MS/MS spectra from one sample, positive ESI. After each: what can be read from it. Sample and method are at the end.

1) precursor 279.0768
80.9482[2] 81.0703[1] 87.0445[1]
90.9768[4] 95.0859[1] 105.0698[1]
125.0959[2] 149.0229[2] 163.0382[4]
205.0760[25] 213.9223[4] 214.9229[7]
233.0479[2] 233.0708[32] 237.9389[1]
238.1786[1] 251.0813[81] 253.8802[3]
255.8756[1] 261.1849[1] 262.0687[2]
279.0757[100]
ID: C16H11N2O3+; most likely C16H10N2O3 as [M+H]+. No structure assigned. RT = 5.6 min.
Ranked candidates for C16H10N2O3 [M+H]+: 1-(furan-3-yl)-9H-pyrido[3,4-b]indole-3-carboxylic acid, O=C(O)c1cc2c([nH]c3ccccc32)c(-c2ccoc2)n1 (24%); Dehydroxymethylflazine, O=C(O)c1cc2c([nH]c3ccccc32)c(-c2ccco2)n1 (23%); O=C(O)C(=O)c1c[nH]c2c1ccc1c3ccccc3[nH]c12 (4%); 11-oxo-5,10-dihydroindolo[3,2-b]quinoline-9-carboxylic acid, O=C(O)c1cccc2c1[nH]c1c(=O)c3ccccc3[nH]c12 (3%); not listed (46%)

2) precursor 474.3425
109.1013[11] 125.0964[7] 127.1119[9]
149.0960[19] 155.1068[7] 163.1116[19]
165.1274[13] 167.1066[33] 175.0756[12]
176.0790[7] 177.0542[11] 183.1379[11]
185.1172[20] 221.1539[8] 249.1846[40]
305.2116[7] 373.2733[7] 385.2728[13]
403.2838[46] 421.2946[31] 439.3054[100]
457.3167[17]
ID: Composition C25H48NO7+; not identified further. RT = 5.6 min

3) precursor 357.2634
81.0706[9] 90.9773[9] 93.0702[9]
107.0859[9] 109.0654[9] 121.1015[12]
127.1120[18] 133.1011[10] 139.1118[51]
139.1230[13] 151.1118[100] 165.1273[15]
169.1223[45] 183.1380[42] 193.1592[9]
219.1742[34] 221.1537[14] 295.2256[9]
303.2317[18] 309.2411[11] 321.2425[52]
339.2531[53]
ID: Composition C20H37O5+; not identified further. RT = 5.6 min

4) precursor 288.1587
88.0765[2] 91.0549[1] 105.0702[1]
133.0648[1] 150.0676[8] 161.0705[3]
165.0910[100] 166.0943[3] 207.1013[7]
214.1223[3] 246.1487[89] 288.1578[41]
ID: C17H22NO3+; most likely C17H21NO3 as [M+H]+. No structure assigned. RT = 5.6 min

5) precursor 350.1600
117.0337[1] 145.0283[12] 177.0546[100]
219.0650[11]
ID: Composition C18H24NO6+; not identified further. RT = 5.7 min

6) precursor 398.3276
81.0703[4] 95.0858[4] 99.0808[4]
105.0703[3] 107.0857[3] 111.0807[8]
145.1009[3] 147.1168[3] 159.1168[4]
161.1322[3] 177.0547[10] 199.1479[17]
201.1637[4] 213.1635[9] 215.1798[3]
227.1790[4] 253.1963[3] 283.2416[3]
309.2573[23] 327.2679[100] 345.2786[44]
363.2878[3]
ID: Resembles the [M+NH4]+ spectrum of trihydroxycholestanoic acid (CC(CCCC(C)C1CCC2C3C(O)CC4CC(O)CCC4(C)C3CC(O)C12C)C(=O)O, m/z 468.3684); the precursor differs by -C4H6O. Likely C23H40O4, observed as [M+NH4]+. Treat the relationship as a lead only. RT = 5.7 min

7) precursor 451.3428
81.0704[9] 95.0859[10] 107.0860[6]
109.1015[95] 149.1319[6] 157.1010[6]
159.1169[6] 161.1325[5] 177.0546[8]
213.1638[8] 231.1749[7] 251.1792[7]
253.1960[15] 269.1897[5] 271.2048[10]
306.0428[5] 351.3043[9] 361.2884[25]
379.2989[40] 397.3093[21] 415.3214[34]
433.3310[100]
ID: Composition C27H47O5+; not identified further. RT = 5.7 min

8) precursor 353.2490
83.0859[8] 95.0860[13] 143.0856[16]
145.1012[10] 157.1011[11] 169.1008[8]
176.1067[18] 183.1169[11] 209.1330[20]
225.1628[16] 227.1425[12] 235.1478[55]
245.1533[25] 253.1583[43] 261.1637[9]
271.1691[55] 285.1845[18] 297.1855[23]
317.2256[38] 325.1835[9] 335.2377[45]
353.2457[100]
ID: Composition C24H33O2+; not identified further. Likely class: Steroids and steroid derivatives. RT = 5.6 min

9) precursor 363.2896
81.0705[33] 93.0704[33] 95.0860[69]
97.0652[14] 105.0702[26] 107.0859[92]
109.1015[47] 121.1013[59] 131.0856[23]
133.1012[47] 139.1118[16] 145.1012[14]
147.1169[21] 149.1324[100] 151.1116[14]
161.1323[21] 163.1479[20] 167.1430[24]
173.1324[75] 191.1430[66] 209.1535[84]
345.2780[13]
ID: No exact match. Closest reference: FA 20:3 ([M+H]+ 307.2632), shifted by +56.0262 (+C3H4O). So [M+H]+ of C23H38O3. Treat the relationship as a lead only. RT = 5.6 min

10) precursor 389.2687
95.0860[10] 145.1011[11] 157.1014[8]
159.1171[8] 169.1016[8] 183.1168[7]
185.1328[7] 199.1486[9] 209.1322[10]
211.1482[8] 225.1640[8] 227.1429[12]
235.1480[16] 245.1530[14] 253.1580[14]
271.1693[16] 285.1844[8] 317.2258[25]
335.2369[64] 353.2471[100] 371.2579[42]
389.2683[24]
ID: Composition C24H37O4+; not identified further. Likely class: Steroids and steroid derivatives. RT = 5.6 min

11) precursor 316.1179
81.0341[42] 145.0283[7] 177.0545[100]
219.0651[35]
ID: Composition C17H18NO5+; not identified further. RT = 5.6 min

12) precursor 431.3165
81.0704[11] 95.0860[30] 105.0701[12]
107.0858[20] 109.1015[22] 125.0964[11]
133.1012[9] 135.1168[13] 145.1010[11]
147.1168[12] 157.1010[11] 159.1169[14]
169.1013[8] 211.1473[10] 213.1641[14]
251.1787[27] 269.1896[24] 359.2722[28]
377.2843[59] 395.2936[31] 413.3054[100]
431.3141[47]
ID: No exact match. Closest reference: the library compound, CC(CCC(=O)O)C1CCC2C3C(=O)CC4CC(=O)CCC4(C)C3CCC12C ([M+H]+ 389.2686), shifted by +42.0470 (+C3H6). Likely C27H42O4, observed as [M+H]+. The link is tentative. RT = 5.6 min

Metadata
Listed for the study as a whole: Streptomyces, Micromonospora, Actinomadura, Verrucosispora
Mass spectrometer: Q Exactive
Run details: strain: PTE-012; time: 7 days; material: bacterial culture crude extract; method: Q Exactive, C18, positive mode; extract: ethyl acetate; medium: medium A1
Study: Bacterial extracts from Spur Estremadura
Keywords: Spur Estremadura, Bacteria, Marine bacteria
